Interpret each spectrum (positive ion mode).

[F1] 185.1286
100.0757 / 64 "C5H10NO+"
125.1074 / 215 "C7H13N2+"
126.0914 / 999 "C7H12NO+"
127.0946 / 64
143.1180 / 168 "C7H15N2O+"
185.1285 / 182 "C9H17N2O2+ precursor"
Annotation: The ion is C9H17N2O2+. Retention 8.2 min. CE 35.

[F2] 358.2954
57.0700 / 36 "C4H9+"
73.0284 / 524 "C3H5O2+"
116.0706 / 65 "C5H10NO2+"
240.2689 / 72 "C16H34N+"
286.2744 / 119 "C17H36NO2+"
312.2899 / 701 "C19H38NO2+"
313.2937 / 122
358.2954 / 999 "C20H40NO4+ precursor"
Annotation: Best ion formula, uncertain: C20H40NO4+. Retention 8.2 min. CE 35.

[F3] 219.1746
83.0492 / 527 "C5H7O+"
88.0393 / 46
121.1012 / 999 "C9H13+"
122.1045 / 106
130.0498 / 45
Annotation: The ion is C15H23O+. Retention 8.2 min. CE 35.
Chance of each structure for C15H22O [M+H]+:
- Curlone, C=C1C=CC(C(C)CC(=O)C=C(C)C)CC1, p=0.43
- something else, p=0.57

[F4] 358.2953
57.0699 / 38 "C4H9+"
73.0284 / 570 "C3H5O2+"
116.0705 / 75 "C5H10NO2+"
240.2688 / 91 "C16H34N+"
286.2742 / 153 "C17H36NO2+"
287.2773 / 35
312.2899 / 751 "C19H38NO2+"
313.2934 / 170
358.2955 / 999 "C20H40NO4+ precursor"
Annotation: Best ion formula, uncertain: C20H40NO4+. Retention 8.2 min. CE 35.

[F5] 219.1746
83.0492 / 510 "C5H7O+"
88.0394 / 113
121.1012 / 999 "C9H13+"
122.1045 / 89
130.0499 / 114
219.1745 / 44 "C15H23O+ precursor"
Annotation: The ion is C15H23O+. Retention 8.2 min. CE 35.

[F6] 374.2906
57.0699 / 40 "C4H9+"
73.0284 / 999 "C3H5O2+"
132.0656 / 61 "C5H10NO3+"
284.2591 / 59 "C17H34NO2+"
298.2739 / 50 "C18H36NO2+"
328.2842 / 42 "C19H38NO3+"
374.2907 / 150 "C20H40NO5+ precursor"
Annotation: Formula C20H39NO5 ([M+H]+), rings plus double bonds: 2. No structure assigned. Retention 8.2 min. CE 35.

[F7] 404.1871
61.0396 / 50
73.0285 / 143 "C3H5O2+"
93.0699 / 51 "C7H9+"
119.0854 / 47 "C9H11+"
121.1011 / 89 "C9H13+"
126.0220 / 136 "C2H8NO3S+"
135.1170 / 49 "C10H15+"
152.0318 / 172 "C5H7NNaO3+"
163.1118 / 64 "C11H15O+"
186.0197 / 999 "C5H9NNaO3S+"
187.0229 / 63
241.1566 / 190 "C15H22NaO+"
275.1443 / 74 "C15H24NaOS+"
312.2903 / 99
313.2939 / 142
314.2964 / 368
316.1708 / 164 "C17H27NNaOS+"
332.3069 / 69
358.3223 / 318
358.3585 / 78
362.1763 / 130 "C18H29NNaO3S+"
387.2140 / 46
404.1869 / 903 "C20H31NNaO4S+ precursor"
Annotation: C20H31NNaO4S+; most likely C20H31NO4S as [M+Na]+. No structure assigned. Retention 8.3 min. CE 35.

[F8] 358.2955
71.0855 / 34 "C5H11+"
73.0284 / 576 "C3H5O2+"
116.0707 / 87 "C5H10NO2+"
240.2688 / 86 "C16H34N+"
286.2745 / 139 "C17H36NO2+"
312.2899 / 731 "C19H38NO2+"
313.2933 / 143
358.2954 / 999 "C20H40NO4+ precursor"
Annotation: Best ion formula, uncertain: C20H40NO4+. Retention 8.3 min. CE 35.

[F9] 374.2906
57.0700 / 64 "C4H9+"
71.0855 / 53 "C5H11+"
73.0284 / 999 "C3H5O2+"
114.0662 / 109
132.0655 / 55 "C5H10NO3+"
284.2587 / 230 "C17H34NO2+"
284.2937 / 60
285.2619 / 43
298.2742 / 59 "C18H36NO2+"
312.3264 / 53
328.2851 / 113 "C19H38NO3+"
374.2905 / 341 "C20H40NO5+ precursor"
Annotation: Formula C20H39NO5 ([M+H]+), rings plus double bonds: 2. No structure assigned. Retention 8.3 min. CE 35.

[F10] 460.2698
69.0335 / 47 "C4H5O+"
119.0856 / 999 "C9H11+"
120.0889 / 81
129.0547 / 46 "C6H9O3+"
135.0804 / 330 "C9H11O+"
Annotation: Level 4: C26H38NO6+. Retention 8.3 min. CE 35.

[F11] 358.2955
57.0700 / 42 "C4H9+"
71.0855 / 32 "C5H11+"
73.0284 / 612 "C3H5O2+"
116.0706 / 92 "C5H10NO2+"
240.2688 / 80 "C16H34N+"
286.2745 / 117 "C17H36NO2+"
312.2900 / 677 "C19H38NO2+"
313.2932 / 168
358.2955 / 999 "C20H40NO4+ precursor"
Annotation: Best ion formula, uncertain: C20H40NO4+. Retention 8.3 min. CE 35.

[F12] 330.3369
88.0757 / 16
106.0863 / 23
312.3263 / 37 "C20H42NO+"
313.3293 / 9
330.3365 / 999 "C20H44NO2+ precursor"
Annotation: The ion is C20H44NO2+. Retention 8.3 min. CE 35.

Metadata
Mass spectrometer: Thermo Orbitrap Exploris 480
Study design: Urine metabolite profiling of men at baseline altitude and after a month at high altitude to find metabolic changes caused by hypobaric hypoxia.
Sample: run type: pooled QC; material: Urine; chromatography: Reversed phase; ACQUITY UPLC HSS C18 (100 x 2.1mm,1.8um)
Study: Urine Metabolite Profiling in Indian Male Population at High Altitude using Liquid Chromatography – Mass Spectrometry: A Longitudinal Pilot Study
